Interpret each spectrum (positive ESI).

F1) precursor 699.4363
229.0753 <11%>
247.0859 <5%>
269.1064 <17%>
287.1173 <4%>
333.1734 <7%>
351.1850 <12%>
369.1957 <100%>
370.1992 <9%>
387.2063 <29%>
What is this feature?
No confident match or formula. Eluted at 264 s.

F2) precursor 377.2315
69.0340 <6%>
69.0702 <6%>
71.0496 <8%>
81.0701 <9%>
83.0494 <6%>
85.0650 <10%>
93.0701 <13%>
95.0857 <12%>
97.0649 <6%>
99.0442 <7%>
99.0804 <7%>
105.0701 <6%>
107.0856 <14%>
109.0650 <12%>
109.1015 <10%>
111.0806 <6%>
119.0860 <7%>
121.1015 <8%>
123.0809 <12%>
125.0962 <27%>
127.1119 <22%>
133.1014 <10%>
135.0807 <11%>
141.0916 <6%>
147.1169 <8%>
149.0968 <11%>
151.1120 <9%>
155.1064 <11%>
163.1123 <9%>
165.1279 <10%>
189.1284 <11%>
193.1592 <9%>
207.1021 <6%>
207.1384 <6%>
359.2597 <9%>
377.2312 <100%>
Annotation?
Tentative composition C22H33O5+. Eluted at 281 s.
Fragment ions: 69.0340 C4H5O+ | 69.0702 C5H9+ | 71.0496 C4H7O+ | 81.0701 C6H9+ | 83.0494 C5H7O+ | 85.0650 C5H9O+ | 93.0701 C7H9+ | 95.0857 C7H11+ | 97.0649 C6H9O+ | 99.0442 C5H7O2+ | 99.0804 C6H11O+ | 105.0701 C8H9+ | 107.0856 C8H11+ | 109.0650 C7H9O+ | 109.1015 C8H13+ | 111.0806 C7H11O+ | 119.0860 C9H11+ | 121.1015 C9H13+ | 123.0809 C8H11O+ | 125.0962 C8H13O+ | 127.1119 C8H15O+ | 133.1014 C10H13+ | 135.0807 C9H11O+ | 141.0916 C8H13O2+ | 147.1169 C11H15+ | 149.0968 C10H13O+ | 151.1120 C10H15O+ | 155.1064 C9H15O2+ | 163.1123 C11H15O+ | 165.1279 C11H17O+ | 189.1284 C13H17O+ | 193.1592 C13H21O+ | 207.1021 C12H15O3+ | 207.1384 C13H19O2+ | 377.2312 precursor

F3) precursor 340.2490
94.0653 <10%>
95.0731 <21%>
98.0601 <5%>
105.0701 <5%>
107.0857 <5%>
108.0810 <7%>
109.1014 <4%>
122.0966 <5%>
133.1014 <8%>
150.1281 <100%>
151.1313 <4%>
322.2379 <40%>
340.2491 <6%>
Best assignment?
C19H34NO4+; most likely C19H33NO4 as [M+H]+. No structure assigned. Eluted at 278 s.
Fragment ions: 94.0653 C6H8N+ | 98.0601 C5H8NO+ | 105.0701 C8H9+ | 107.0857 C8H11+ | 108.0810 C7H10N+ | 109.1014 C8H13+ | 122.0966 C8H12N+ | 133.1014 C10H13+ | 150.1281 C10H16N+ | 322.2379 C19H32NO3+ | 340.2491 precursor

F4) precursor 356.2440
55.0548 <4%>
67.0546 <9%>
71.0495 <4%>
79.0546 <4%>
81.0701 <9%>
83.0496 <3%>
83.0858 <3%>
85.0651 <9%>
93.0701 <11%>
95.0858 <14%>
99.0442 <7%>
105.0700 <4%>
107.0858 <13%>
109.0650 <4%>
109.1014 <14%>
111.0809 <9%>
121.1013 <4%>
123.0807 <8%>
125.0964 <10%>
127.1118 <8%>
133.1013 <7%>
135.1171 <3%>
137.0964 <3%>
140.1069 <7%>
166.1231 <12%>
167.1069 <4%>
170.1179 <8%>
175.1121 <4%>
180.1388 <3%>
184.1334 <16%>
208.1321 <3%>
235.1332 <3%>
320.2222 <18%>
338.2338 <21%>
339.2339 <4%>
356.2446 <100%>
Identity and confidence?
Tentative composition C19H34NO5+. Eluted at 271 s.
Fragment ions: 55.0548 C4H7+ | 67.0546 C5H7+ | 71.0495 C4H7O+ | 79.0546 C6H7+ | 81.0701 C6H9+ | 83.0496 C5H7O+ | 83.0858 C6H11+ | 85.0651 C5H9O+ | 93.0701 C7H9+ | 95.0858 C7H11+ | 99.0442 C5H7O2+ | 105.0700 C8H9+ | 107.0858 C8H11+ | 109.0650 C7H9O+ | 109.1014 C8H13+ | 111.0809 C7H11O+ | 121.1013 C9H13+ | 123.0807 C8H11O+ | 125.0964 C8H13O+ | 127.1118 C8H15O+ | 133.1013 C10H13+ | 135.1171 C10H15+ | 137.0964 C9H13O+ | 140.1069 C8H14NO+ | 166.1231 C10H16NO+ | 167.1069 C10H15O2+ | 170.1179 C9H16NO2+ | 175.1121 C12H15O+ | 180.1388 C11H18NO+ | 184.1334 C10H18NO2+ | 320.2222 C19H30NO3+ | 338.2338 C19H32NO4+ | 356.2446 precursor

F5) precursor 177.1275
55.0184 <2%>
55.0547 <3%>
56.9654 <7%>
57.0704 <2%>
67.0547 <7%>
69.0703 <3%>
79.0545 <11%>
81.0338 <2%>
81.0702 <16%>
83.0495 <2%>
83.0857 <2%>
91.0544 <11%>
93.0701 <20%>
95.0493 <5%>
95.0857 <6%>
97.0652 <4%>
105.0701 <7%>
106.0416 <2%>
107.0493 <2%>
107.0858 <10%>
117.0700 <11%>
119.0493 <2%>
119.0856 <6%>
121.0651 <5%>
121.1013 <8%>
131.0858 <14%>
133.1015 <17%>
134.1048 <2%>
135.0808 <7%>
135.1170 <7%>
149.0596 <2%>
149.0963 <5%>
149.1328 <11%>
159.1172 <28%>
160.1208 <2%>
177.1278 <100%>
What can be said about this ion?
The ion is C12H17O+. Eluted at 264 s.
Fragment ions: 55.0184 C3H3O+ | 55.0547 C4H7+ | 57.0704 C4H9+ | 67.0547 C5H7+ | 69.0703 C5H9+ | 79.0545 C6H7+ | 81.0338 C5H5O+ | 81.0702 C6H9+ | 83.0495 C5H7O+ | 83.0857 C6H11+ | 91.0544 C7H7+ | 93.0701 C7H9+ | 95.0493 C6H7O+ | 95.0857 C7H11+ | 97.0652 C6H9O+ | 105.0701 C8H9+ | 107.0493 C7H7O+ | 107.0858 C8H11+ | 117.0700 C9H9+ | 119.0493 C8H7O+ | 119.0856 C9H11+ | 121.0651 C8H9O+ | 121.1013 C9H13+ | 131.0858 C10H11+ | 133.1015 C10H13+ | 135.0808 C9H11O+ | 135.1170 C10H15+ | 149.0963 C10H13O+ | 149.1328 C11H17+ | 159.1172 C12H15+ | 177.1278 precursor

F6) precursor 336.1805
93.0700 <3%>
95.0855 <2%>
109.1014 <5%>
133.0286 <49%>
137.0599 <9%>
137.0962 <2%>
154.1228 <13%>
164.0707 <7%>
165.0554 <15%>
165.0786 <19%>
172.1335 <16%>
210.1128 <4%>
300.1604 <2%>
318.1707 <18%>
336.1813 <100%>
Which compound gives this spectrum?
C18H26NO5+; most likely C18H25NO5 as [M+H]+. No structure assigned. Eluted at 264 s.
Fragment ions: 93.0700 C7H9+ | 95.0855 C7H11+ | 109.1014 C8H13+ | 133.0286 C8H5O2+ | 137.0599 C8H9O2+ | 137.0962 C9H13O+ | 154.1228 C9H16NO+ | 164.0707 C9H10NO2+ | 165.0554 C9H9O3+ | 165.0786 C9H11NO2+• | 172.1335 C9H18NO2+ | 210.1128 C11H16NO3+ | 300.1604 C18H22NO3+ | 318.1707 C18H24NO4+ | 336.1813 precursor

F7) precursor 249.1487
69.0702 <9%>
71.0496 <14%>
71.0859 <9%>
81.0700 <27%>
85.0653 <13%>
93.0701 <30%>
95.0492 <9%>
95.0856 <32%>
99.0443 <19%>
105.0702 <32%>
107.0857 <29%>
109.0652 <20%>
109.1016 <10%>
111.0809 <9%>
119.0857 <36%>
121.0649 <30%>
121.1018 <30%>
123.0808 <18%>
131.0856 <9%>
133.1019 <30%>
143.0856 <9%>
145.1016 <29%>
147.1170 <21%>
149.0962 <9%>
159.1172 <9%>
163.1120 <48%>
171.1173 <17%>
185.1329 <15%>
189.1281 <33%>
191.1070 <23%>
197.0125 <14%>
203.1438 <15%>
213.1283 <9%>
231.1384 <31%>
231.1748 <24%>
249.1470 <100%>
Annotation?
Unassigned. Eluted at 272 s.

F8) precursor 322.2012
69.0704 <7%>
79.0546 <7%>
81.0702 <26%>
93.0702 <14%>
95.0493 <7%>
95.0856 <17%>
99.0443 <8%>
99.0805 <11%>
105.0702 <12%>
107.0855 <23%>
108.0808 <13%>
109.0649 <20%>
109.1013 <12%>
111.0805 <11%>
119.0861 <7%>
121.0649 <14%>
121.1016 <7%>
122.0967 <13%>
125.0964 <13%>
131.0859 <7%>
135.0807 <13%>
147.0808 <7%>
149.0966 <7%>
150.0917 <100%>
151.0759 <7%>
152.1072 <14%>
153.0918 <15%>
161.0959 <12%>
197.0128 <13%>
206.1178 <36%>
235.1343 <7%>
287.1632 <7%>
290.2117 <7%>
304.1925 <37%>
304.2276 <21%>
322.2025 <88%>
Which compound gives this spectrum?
The ion is C18H28NO4+. Eluted at 271 s.
Fragment ions: 69.0704 C5H9+ | 79.0546 C6H7+ | 81.0702 C6H9+ | 93.0702 C7H9+ | 95.0493 C6H7O+ | 95.0856 C7H11+ | 99.0443 C5H7O2+ | 99.0805 C6H11O+ | 105.0702 C8H9+ | 107.0855 C8H11+ | 109.0649 C7H9O+ | 109.1013 C8H13+ | 111.0805 C7H11O+ | 119.0861 C9H11+ | 121.0649 C8H9O+ | 121.1016 C9H13+ | 125.0964 C8H13O+ | 131.0859 C10H11+ | 135.0807 C9H11O+ | 147.0808 C10H11O+ | 149.0966 C10H13O+ | 150.0917 C9H12NO+ | 151.0759 C9H11O2+ | 152.1072 C9H14NO+ | 153.0918 C9H13O2+ | 161.0959 C11H13O+ | 206.1178 C12H16NO2+ | 304.1925 C18H26NO3+ | 322.2025 precursor

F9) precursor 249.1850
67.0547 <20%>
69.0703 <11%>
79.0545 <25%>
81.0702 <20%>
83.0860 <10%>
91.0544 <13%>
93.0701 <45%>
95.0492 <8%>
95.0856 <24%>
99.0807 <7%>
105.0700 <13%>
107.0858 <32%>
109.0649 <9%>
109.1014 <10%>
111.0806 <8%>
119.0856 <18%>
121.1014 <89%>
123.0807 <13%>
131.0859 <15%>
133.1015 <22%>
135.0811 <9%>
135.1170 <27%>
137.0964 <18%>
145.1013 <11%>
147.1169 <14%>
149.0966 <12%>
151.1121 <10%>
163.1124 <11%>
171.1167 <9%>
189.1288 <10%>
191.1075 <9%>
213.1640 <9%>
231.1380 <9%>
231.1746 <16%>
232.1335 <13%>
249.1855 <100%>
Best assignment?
The ion is C16H25O2+. Eluted at 266 s.
Fragment ions: 67.0547 C5H7+ | 69.0703 C5H9+ | 79.0545 C6H7+ | 81.0702 C6H9+ | 83.0860 C6H11+ | 91.0544 C7H7+ | 93.0701 C7H9+ | 95.0492 C6H7O+ | 95.0856 C7H11+ | 99.0807 C6H11O+ | 105.0700 C8H9+ | 107.0858 C8H11+ | 109.0649 C7H9O+ | 109.1014 C8H13+ | 111.0806 C7H11O+ | 119.0856 C9H11+ | 121.1014 C9H13+ | 123.0807 C8H11O+ | 131.0859 C10H11+ | 133.1015 C10H13+ | 135.0811 C9H11O+ | 135.1170 C10H15+ | 137.0964 C9H13O+ | 145.1013 C11H13+ | 147.1169 C11H15+ | 149.0966 C10H13O+ | 151.1121 C10H15O+ | 163.1124 C11H15O+ | 171.1167 C13H15+ | 191.1075 C12H15O2+ | 213.1640 C16H21+ | 231.1746 C16H23O+ | 249.1855 precursor

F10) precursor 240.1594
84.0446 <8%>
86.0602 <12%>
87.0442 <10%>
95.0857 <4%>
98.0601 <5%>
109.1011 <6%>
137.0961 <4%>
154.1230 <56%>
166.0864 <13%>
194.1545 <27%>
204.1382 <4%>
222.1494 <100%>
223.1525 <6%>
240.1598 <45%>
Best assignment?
The ion is C13H22NO3+. Eluted at 270 s.
Fragment ions: 84.0446 C4H6NO+ | 86.0602 C4H8NO+ | 87.0442 C4H7O2+ | 95.0857 C7H11+ | 98.0601 C5H8NO+ | 109.1011 C8H13+ | 137.0961 C9H13O+ | 154.1230 C9H16NO+ | 166.0864 C9H12NO2+ | 194.1545 C12H20NO+ | 204.1382 C13H18NO+ | 222.1494 C13H20NO2+ | 240.1598 precursor

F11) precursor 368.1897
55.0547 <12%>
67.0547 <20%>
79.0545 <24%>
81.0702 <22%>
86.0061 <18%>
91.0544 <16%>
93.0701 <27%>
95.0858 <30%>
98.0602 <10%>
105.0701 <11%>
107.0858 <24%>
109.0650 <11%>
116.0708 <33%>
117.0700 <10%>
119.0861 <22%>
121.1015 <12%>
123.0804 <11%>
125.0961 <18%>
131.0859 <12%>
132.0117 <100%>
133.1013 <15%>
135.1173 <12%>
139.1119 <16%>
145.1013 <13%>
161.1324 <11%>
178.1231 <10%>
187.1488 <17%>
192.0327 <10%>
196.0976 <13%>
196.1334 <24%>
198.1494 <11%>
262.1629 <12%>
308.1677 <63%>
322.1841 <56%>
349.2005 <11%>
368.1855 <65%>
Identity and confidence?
Not annotated. Eluted at 276 s.

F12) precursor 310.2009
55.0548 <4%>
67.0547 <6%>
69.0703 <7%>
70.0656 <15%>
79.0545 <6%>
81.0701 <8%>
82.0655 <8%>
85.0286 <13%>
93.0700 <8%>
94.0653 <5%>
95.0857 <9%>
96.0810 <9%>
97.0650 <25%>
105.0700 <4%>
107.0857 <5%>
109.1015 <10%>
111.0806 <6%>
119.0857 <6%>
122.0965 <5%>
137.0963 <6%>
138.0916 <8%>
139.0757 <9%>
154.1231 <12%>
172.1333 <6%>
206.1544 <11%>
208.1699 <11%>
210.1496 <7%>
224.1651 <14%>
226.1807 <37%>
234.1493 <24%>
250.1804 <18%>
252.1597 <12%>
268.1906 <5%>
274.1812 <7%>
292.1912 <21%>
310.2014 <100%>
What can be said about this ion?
Tentative composition C17H28NO4+. Another ion of the same compound would help confirm this. Eluted at 275 s.
Fragment ions: 55.0548 C4H7+ | 67.0547 C5H7+ | 69.0703 C5H9+ | 79.0545 C6H7+ | 81.0701 C6H9+ | 85.0286 C4H5O2+ | 93.0700 C7H9+ | 95.0857 C7H11+ | 97.0650 C6H9O+ | 105.0700 C8H9+ | 107.0857 C8H11+ | 109.1015 C8H13+ | 111.0806 C7H11O+ | 119.0857 C9H11+ | 137.0963 C9H13O+ | 139.0757 C8H11O2+ | 154.1231 C9H16NO+ | 172.1333 C9H18NO2+ | 206.1544 C13H20NO+ | 208.1699 C13H22NO+ | 210.1496 C12H20NO2+ | 224.1651 C13H22NO2+ | 226.1807 C13H24NO2+ | 234.1493 C14H20NO2+ | 250.1804 C15H24NO2+ | 252.1597 C14H22NO3+ | 268.1906 C15H26NO3+ | 274.1812 C17H24NO2+ | 292.1912 C17H26NO3+ | 310.2014 precursor

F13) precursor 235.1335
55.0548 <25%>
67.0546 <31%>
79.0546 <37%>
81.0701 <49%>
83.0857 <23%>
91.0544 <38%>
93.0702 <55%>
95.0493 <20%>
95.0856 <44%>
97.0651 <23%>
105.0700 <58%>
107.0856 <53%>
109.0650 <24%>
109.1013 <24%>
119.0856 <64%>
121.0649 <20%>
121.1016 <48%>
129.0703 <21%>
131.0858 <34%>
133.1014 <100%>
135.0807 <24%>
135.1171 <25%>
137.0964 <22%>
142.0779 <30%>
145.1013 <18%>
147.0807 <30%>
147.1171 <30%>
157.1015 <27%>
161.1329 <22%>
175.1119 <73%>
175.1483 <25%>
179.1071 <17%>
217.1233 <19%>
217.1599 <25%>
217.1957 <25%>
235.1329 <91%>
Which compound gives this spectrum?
The ion is C14H19O3+. Eluted at 271 s.
Fragment ions: 55.0548 C4H7+ | 67.0546 C5H7+ | 79.0546 C6H7+ | 81.0701 C6H9+ | 83.0857 C6H11+ | 91.0544 C7H7+ | 93.0702 C7H9+ | 95.0493 C6H7O+ | 95.0856 C7H11+ | 97.0651 C6H9O+ | 105.0700 C8H9+ | 107.0856 C8H11+ | 109.0650 C7H9O+ | 109.1013 C8H13+ | 119.0856 C9H11+ | 121.0649 C8H9O+ | 121.1016 C9H13+ | 129.0703 C10H9+ | 131.0858 C10H11+ | 133.1014 C10H13+ | 135.0807 C9H11O+ | 135.1171 C10H15+ | 137.0964 C9H13O+ | 142.0779 C11H10+• | 145.1013 C11H13+ | 147.0807 C10H11O+ | 147.1171 C11H15+ | 157.1015 C12H13+ | 161.1329 C12H17+ | 175.1119 C12H15O+ | 179.1071 C11H15O2+ | 217.1233 C14H17O2+ | 235.1329 precursor

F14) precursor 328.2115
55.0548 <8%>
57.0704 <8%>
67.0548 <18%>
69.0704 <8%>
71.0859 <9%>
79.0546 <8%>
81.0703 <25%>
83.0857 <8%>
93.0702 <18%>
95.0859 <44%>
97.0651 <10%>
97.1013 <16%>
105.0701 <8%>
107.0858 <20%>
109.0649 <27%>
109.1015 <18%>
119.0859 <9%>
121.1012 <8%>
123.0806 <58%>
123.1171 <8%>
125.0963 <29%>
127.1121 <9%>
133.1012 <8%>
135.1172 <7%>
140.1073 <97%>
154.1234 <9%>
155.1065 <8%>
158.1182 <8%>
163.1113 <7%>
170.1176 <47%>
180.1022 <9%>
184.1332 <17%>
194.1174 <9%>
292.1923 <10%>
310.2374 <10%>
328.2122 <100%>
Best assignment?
The ion is C17H30NO5+. Eluted at 277 s.
Fragment ions: 55.0548 C4H7+ | 57.0704 C4H9+ | 67.0548 C5H7+ | 69.0704 C5H9+ | 71.0859 C5H11+ | 79.0546 C6H7+ | 81.0703 C6H9+ | 83.0857 C6H11+ | 93.0702 C7H9+ | 95.0859 C7H11+ | 97.0651 C6H9O+ | 97.1013 C7H13+ | 105.0701 C8H9+ | 107.0858 C8H11+ | 109.0649 C7H9O+ | 109.1015 C8H13+ | 119.0859 C9H11+ | 121.1012 C9H13+ | 123.0806 C8H11O+ | 123.1171 C9H15+ | 125.0963 C8H13O+ | 127.1121 C8H15O+ | 133.1012 C10H13+ | 135.1172 C10H15+ | 140.1073 C8H14NO+ | 154.1234 C9H16NO+ | 155.1065 C9H15O2+ | 158.1182 C8H16NO2+ | 163.1113 C11H15O+ | 170.1176 C9H16NO2+ | 180.1022 C10H14NO2+ | 184.1332 C10H18NO2+ | 194.1174 C11H16NO2+ | 292.1923 C17H26NO3+ | 328.2122 precursor

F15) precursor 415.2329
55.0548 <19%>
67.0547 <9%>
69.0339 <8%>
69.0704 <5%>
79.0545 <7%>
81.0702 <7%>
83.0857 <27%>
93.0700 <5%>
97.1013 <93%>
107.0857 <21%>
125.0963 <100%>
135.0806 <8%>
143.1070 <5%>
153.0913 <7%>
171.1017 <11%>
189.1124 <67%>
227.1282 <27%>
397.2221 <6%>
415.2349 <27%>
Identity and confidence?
The ion is C21H35O8+. Eluted at 273 s.
Fragment ions: 55.0548 C4H7+ | 67.0547 C5H7+ | 69.0339 C4H5O+ | 69.0704 C5H9+ | 79.0545 C6H7+ | 81.0702 C6H9+ | 83.0857 C6H11+ | 93.0700 C7H9+ | 97.1013 C7H13+ | 107.0857 C8H11+ | 125.0963 C8H13O+ | 135.0806 C9H11O+ | 143.1070 C8H15O2+ | 153.0913 C9H13O2+ | 171.1017 C9H15O3+ | 189.1124 C9H17O4+ | 227.1282 C12H19O4+ | 397.2221 C21H33O7+ | 415.2349 precursor

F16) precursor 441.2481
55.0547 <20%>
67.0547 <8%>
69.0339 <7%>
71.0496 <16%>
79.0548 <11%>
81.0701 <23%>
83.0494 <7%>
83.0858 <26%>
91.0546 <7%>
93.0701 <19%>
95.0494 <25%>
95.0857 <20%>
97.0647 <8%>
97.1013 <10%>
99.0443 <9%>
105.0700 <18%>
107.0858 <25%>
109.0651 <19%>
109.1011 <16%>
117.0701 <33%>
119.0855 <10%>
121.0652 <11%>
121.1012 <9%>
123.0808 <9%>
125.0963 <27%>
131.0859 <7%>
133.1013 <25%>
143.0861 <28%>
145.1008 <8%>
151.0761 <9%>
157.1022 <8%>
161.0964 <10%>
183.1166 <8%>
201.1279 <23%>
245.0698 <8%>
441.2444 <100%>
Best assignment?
No confident match or formula. Eluted at 281 s.

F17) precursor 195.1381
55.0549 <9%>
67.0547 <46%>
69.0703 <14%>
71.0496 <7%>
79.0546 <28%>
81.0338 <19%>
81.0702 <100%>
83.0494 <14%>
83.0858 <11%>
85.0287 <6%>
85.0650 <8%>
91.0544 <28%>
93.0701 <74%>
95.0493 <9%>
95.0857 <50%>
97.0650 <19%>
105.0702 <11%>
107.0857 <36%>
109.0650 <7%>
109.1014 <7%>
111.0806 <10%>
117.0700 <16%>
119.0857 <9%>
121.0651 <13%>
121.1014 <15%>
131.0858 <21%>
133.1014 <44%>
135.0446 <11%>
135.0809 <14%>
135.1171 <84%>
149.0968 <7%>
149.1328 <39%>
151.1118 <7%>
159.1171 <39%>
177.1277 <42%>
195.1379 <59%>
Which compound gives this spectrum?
The ion is C12H19O2+. Eluted at 263 s.
Fragment ions: 55.0549 C4H7+ | 67.0547 C5H7+ | 69.0703 C5H9+ | 71.0496 C4H7O+ | 79.0546 C6H7+ | 81.0338 C5H5O+ | 81.0702 C6H9+ | 83.0494 C5H7O+ | 83.0858 C6H11+ | 85.0287 C4H5O2+ | 85.0650 C5H9O+ | 91.0544 C7H7+ | 93.0701 C7H9+ | 95.0493 C6H7O+ | 95.0857 C7H11+ | 97.0650 C6H9O+ | 105.0702 C8H9+ | 107.0857 C8H11+ | 109.0650 C7H9O+ | 109.1014 C8H13+ | 111.0806 C7H11O+ | 117.0700 C9H9+ | 119.0857 C9H11+ | 121.0651 C8H9O+ | 121.1014 C9H13+ | 131.0858 C10H11+ | 133.1014 C10H13+ | 135.0809 C9H11O+ | 135.1171 C10H15+ | 149.0968 C10H13O+ | 149.1328 C11H17+ | 151.1118 C10H15O+ | 159.1171 C12H15+ | 177.1277 C12H17O+ | 195.1379 precursor

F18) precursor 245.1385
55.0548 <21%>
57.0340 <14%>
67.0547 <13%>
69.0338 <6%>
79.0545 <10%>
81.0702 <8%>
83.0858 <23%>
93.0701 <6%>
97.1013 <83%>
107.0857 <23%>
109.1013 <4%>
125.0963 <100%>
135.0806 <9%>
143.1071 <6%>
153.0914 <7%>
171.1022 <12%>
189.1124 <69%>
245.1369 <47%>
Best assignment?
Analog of Diethyl 2-methyl-3-oxosuccinate (CCOC(=O)C(=O)C(C)C(=O)OCC); mass difference +42.0470, +C3H6. Likely C12H20O5, observed as [M+H]+. Treat the relationship as a lead only. Eluted at 273 s.
Fragment ions: 55.0548 C4H7+ | 57.0340 C3H5O+ | 67.0547 C5H7+ | 69.0338 C4H5O+ | 79.0545 C6H7+ | 81.0702 C6H9+ | 83.0858 C6H11+ | 93.0701 C7H9+ | 97.1013 C7H13+ | 107.0857 C8H11+ | 109.1013 C8H13+ | 125.0963 C8H13O+ | 135.0806 C9H11O+ | 153.0914 C9H13O2+ | 171.1022 C9H15O3+ | 189.1124 C9H17O4+ | 245.1369 precursor

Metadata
Organism or sample type: Homo sapiens
Acquired on: Q Exactive
Sample metadata: swab type: S3; material: feces; method: C18 RP-UHPLC Q Exactive positive; extract: 100% water
Dataset: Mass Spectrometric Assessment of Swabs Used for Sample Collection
Tags: Swab, metabolomics, GNPS, feces
